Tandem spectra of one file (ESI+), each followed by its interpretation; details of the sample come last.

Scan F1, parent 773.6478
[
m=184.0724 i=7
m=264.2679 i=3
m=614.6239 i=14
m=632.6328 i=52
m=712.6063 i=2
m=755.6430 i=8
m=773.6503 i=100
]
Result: Composition C44H90N2O6P+; not identified further. Class: Organic phosphoric acids and derivatives. Elutes at 501 s.
Fragment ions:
- 184.0724: C5H15NO4P+
- 264.2679: C18H34N+
- 614.6239: C42H80NO+
- 632.6328: C42H82NO2+
- 755.6430: C44H88N2O5P+
- 773.6503: precursor

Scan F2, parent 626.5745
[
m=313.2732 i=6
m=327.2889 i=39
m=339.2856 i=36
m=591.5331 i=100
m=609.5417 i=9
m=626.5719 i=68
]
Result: C38H76NO5+; most likely C38H72O5 as [M+NH4]+. No structure assigned. Class: Glycerolipids. Elutes at 492 s.
Fragment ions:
- 313.2732: C19H37O3+
- 327.2889: C20H39O3+
- 591.5331: C38H71O4+
- 609.5417: C38H73O5+
- 626.5719: precursor

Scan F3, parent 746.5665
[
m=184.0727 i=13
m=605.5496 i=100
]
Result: Composition C41H81NO8P+; not identified further. Class: Glycerophospholipids. Elutes at 452 s.
Fragment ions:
- 184.0727: C5H15NO4P+
- 605.5496: C39H73O4+

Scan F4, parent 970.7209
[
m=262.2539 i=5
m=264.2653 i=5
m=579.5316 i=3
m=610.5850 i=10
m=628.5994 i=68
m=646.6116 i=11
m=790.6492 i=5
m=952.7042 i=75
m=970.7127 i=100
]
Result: C54H100NO13+; most likely C54H99NO13 as [M+H]+. No structure assigned. Class: Sphingolipids. Elutes at 439 s.
Fragment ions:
- 262.2539: C18H32N+
- 579.5316: C37H71O4+
- 628.5994: C42H78NO2+
- 646.6116: C42H80NO3+
- 952.7042: C54H98NO12+
- 970.7127: precursor

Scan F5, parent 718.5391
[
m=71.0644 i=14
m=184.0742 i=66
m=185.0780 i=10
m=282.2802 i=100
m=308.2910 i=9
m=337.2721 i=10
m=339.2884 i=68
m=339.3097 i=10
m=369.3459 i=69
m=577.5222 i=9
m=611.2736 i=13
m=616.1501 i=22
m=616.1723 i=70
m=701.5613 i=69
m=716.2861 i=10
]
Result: The ion is best explained as C39H77NO8P+. Elutes at 515 s.
Fragment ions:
- 282.2802: C18H36NO+
- 337.2721: C21H37O3+
- 339.2884: C21H39O3+

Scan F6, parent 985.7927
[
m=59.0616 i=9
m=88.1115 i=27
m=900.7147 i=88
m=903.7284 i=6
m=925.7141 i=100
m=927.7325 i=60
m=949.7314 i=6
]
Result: Composition C63H105N2O6+; not identified further. This ion alone may not settle the call. Elutes at 601 s.
Fragment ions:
- 88.1115: C5H14N+
- 900.7147: C59H96O6+•
- 903.7284: C61H95N2O3+
- 925.7141: C60H95NO6+•
- 927.7325: C60H97NO6+•

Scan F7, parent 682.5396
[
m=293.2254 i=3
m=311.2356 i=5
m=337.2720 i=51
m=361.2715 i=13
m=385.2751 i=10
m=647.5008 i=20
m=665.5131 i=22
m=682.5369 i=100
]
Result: Lipid: DG 40:8 (C43H68O5, [M+NH4]+). Only the total of carbons and double bonds is known. Elutes at 430 s.
Fragment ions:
- 293.2254: C22H29+
- 311.2356: C22H31O+
- 337.2720: C21H37O3+
- 361.2715: C23H37O3+
- 385.2751: C25H37O3+
- 647.5008: C43H67O4+
- 665.5131: C43H69O5+
- 682.5369: precursor

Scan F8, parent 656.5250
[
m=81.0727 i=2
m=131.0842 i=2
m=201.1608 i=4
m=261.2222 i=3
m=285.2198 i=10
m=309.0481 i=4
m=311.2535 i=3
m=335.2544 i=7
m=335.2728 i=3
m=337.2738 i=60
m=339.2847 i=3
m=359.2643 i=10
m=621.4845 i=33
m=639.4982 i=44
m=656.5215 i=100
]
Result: C41H70NO5+; most likely C41H66O5 as [M+NH4]+. No structure assigned. Class: Glycerolipids. Elutes at 415 s.
Fragment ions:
- 261.2222: C18H29O+
- 285.2198: C20H29O+
- 335.2728: C25H35+
- 337.2738: C21H37O3+
- 621.4845: C41H65O4+
- 639.4982: C41H67O5+
- 656.5215: precursor

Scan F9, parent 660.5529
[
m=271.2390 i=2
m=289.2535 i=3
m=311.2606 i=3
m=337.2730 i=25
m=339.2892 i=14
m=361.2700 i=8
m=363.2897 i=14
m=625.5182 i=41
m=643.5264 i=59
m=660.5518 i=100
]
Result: C41H74NO5+; most likely C41H70O5 as [M+NH4]+. No structure assigned. Class: Glycerolipids. Elutes at 451 s.
Fragment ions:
- 289.2535: C20H33O+
- 337.2730: C21H37O3+
- 339.2892: C21H39O3+
- 363.2897: C23H39O3+
- 625.5182: C41H69O4+
- 643.5264: C41H71O5+
- 660.5518: precursor

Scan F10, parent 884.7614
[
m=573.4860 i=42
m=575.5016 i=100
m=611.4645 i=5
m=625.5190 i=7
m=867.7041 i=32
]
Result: C56H102NO6+; most likely C56H98O6 as [M+NH4]+. No structure assigned. Class: Glycerolipids. Elutes at 575 s.
Fragment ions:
- 573.4860: C37H65O4+
- 575.5016: C37H67O4+
- 625.5190: C41H69O4+

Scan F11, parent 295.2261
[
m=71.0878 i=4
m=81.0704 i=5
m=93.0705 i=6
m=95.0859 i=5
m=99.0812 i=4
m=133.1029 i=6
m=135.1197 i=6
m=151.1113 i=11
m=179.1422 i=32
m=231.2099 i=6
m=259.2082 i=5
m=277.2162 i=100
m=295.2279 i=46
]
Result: Composition C18H31O3+; not identified further. Elutes at 568 s.
Fragment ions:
- 81.0704: C6H9+
- 93.0705: C7H9+
- 95.0859: C7H11+
- 99.0812: C6H11O+
- 151.1113: C10H15O+
- 179.1422: C12H19O+
- 231.2099: C17H27+
- 277.2162: C18H29O2+
- 295.2279: precursor

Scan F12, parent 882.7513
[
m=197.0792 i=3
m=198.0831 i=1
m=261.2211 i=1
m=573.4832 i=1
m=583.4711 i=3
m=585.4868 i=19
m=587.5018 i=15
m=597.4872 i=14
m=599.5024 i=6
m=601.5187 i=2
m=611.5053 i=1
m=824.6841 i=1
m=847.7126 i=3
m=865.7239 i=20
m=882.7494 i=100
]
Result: triacylglycerol; TG 53:6; C56H96O6; [M+NH4]+. Elutes at 597 s.
Fragment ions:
- 261.2211: C18H29O+
- 583.4711: C38H63O4+
- 585.4868: C38H65O4+
- 587.5018: C38H67O4+
- 597.4872: C39H65O4+
- 599.5024: C39H67O4+
- 601.5187: C39H69O4+
- 611.5053: C40H67O4+
- 847.7126: C56H95O5+
- 865.7239: C56H97O6+
- 882.7494: precursor

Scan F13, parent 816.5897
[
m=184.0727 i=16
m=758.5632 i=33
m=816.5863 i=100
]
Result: C48H83NO7P+; most likely C48H82NO7P as [M+H]+. No structure assigned. Class: Glycerophospholipids. Elutes at 401 s.
Fragment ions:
- 184.0727: C5H15NO4P+
- 758.5632: C46H79O6P+•
- 816.5863: precursor

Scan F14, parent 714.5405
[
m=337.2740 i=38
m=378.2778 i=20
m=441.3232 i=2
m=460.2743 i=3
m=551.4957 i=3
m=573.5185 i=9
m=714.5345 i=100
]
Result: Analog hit: PE O-38:3 | [M+H]+ | delta -42.0470 | -C3H6. Ion C40H77NO7P+, neutral C40H76NO7P. The formula is firmer than the structure. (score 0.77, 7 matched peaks). Elutes at 428 s.
Fragment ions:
- 337.2740: C21H37O3+
- 714.5345: precursor

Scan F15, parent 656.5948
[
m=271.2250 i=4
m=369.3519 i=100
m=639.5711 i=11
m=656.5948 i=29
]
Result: Ion formula probably C43H78NO3+. Class: Steroids and steroid derivatives. Elutes at 571 s.
Fragment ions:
- 271.2250: C16H31O3+
- 369.3519: C27H45+
- 639.5711: C43H75O3+
- 656.5948: precursor

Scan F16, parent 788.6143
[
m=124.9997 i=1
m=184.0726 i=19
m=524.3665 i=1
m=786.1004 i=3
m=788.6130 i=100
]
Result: Level 3: PC 36:1 | C44H86NO8P | [M+H]+. Sum composition; the individual chains are not resolved. Elutes at 446 s.
Fragment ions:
- 124.9997: C2H6O4P+
- 184.0726: C5H15NO4P+
- 788.6130: precursor

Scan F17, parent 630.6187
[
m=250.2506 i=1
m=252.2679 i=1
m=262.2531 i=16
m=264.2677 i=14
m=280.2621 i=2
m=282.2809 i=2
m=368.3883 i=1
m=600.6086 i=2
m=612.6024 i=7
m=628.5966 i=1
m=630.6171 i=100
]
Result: ceramide; Cer 42:2;O2; C42H81NO3; [M+H-H2O]+. Sum composition; the individual chains are not resolved. Elutes at 514 s.
Fragment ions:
- 252.2679: C17H34N+
- 262.2531: C18H32N+
- 264.2677: C18H34N+
- 280.2621: C18H34NO+
- 368.3883: C24H50NO+
- 600.6086: C41H78NO+
- 630.6171: precursor

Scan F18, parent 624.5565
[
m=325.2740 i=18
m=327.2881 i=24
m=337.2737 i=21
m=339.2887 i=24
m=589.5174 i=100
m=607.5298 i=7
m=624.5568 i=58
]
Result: [M+NH4]+ of DG 35:2, C38H70O5 (rule-based lipid annotation). Sum composition; the individual chains are not resolved. Elutes at 473 s.
Fragment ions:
- 325.2740: C20H37O3+
- 327.2881: C20H39O3+
- 337.2737: C21H37O3+
- 339.2887: C21H39O3+
- 589.5174: C38H69O4+
- 607.5298: C38H71O5+
- 624.5568: precursor

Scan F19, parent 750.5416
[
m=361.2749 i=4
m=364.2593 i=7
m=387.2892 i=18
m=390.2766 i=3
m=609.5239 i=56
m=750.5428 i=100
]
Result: C43H77NO7P+; most likely C43H76NO7P as [M+H]+. No structure assigned. Class: Glycerophospholipids. Elutes at 405 s.
Fragment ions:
- 361.2749: C23H37O3+
- 364.2593: C18H39NO4P+
- 387.2892: C25H39O3+
- 609.5239: C41H69O3+
- 750.5428: precursor

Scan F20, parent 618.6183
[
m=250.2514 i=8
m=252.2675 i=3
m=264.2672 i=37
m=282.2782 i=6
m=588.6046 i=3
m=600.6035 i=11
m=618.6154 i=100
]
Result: Composition C41H80NO2+; not identified further. Class: Sphingolipids. Elutes at 524 s.
Fragment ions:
- 250.2514: C17H32N+
- 252.2675: C17H34N+
- 264.2672: C18H34N+
- 282.2782: C18H36NO+
- 588.6046: C40H78NO+
- 600.6035: C41H78NO+
- 618.6154: precursor

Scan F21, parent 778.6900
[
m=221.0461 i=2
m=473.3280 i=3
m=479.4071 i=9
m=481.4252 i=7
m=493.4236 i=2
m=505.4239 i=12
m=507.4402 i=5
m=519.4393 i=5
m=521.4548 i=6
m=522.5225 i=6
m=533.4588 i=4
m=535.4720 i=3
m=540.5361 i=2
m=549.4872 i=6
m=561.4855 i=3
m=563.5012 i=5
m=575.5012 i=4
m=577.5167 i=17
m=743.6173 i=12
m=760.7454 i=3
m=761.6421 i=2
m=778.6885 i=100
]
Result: Composition C48H92NO6+; not identified further. Class: Glycerolipids. Elutes at 586 s.
Fragment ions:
- 479.4071: C30H55O4+
- 481.4252: C30H57O4+
- 493.4236: C31H57O4+
- 505.4239: C32H57O4+
- 507.4402: C32H59O4+
- 519.4393: C33H59O4+
- 521.4548: C33H61O4+
- 522.5225: C34H68NO2+
- 533.4588: C34H61O4+
- 535.4720: C34H63O4+
- 540.5361: C34H70NO3+
- 549.4872: C35H65O4+
- 561.4855: C36H65O4+
- 563.5012: C36H67O4+
- 575.5012: C37H67O4+
- 577.5167: C37H69O4+
- 778.6885: precursor

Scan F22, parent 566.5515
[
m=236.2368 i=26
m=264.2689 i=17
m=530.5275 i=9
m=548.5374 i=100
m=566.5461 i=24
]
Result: C36H72NO3+; most likely C36H71NO3 as [M+H]+. No structure assigned. Class: Sphingolipids. Elutes at 451 s.
Fragment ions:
- 236.2368: C16H30N+
- 264.2689: C18H34N+
- 530.5275: C36H68NO+
- 548.5374: C36H70NO2+
- 566.5461: precursor

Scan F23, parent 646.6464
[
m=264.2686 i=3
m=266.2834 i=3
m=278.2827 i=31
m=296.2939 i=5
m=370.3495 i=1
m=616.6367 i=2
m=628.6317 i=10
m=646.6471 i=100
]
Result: C43H84NO2+; most likely C43H85NO3 as [M+H-H2O]+. No structure assigned. Class: Sphingolipids. Elutes at 543 s.
Fragment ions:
- 264.2686: C18H34N+
- 266.2834: C18H36N+
- 278.2827: C19H36N+
- 296.2939: C19H38NO+
- 616.6367: C42H82NO+
- 646.6471: precursor

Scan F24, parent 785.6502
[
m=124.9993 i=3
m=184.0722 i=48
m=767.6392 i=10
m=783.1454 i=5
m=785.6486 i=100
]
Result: sphingomyelin; SM 40:2;O2; C45H89N2O6P; [M+H]+. Elutes at 441 s.
Fragment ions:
- 124.9993: C2H6O4P+
- 184.0722: C5H15NO4P+
- 767.6392: C45H88N2O5P+
- 785.6486: precursor

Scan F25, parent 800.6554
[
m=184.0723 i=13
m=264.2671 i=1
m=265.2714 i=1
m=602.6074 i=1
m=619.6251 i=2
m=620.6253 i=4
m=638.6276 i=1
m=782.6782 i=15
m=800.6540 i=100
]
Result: Lipid: PC O-38:2 (C46H90NO7P, [M+H]+). Sum composition; the individual chains are not resolved. Elutes at 489 s.
Fragment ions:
- 184.0723: C5H15NO4P+
- 264.2671: C18H34N+
- 800.6540: precursor

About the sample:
Source: Homo sapiens
This injection: clinical group: fatty liver disease (NAFLD); treatment: subcutaneous leptin; material: serum; time: 12 months; method: positive mode QTOF
Project: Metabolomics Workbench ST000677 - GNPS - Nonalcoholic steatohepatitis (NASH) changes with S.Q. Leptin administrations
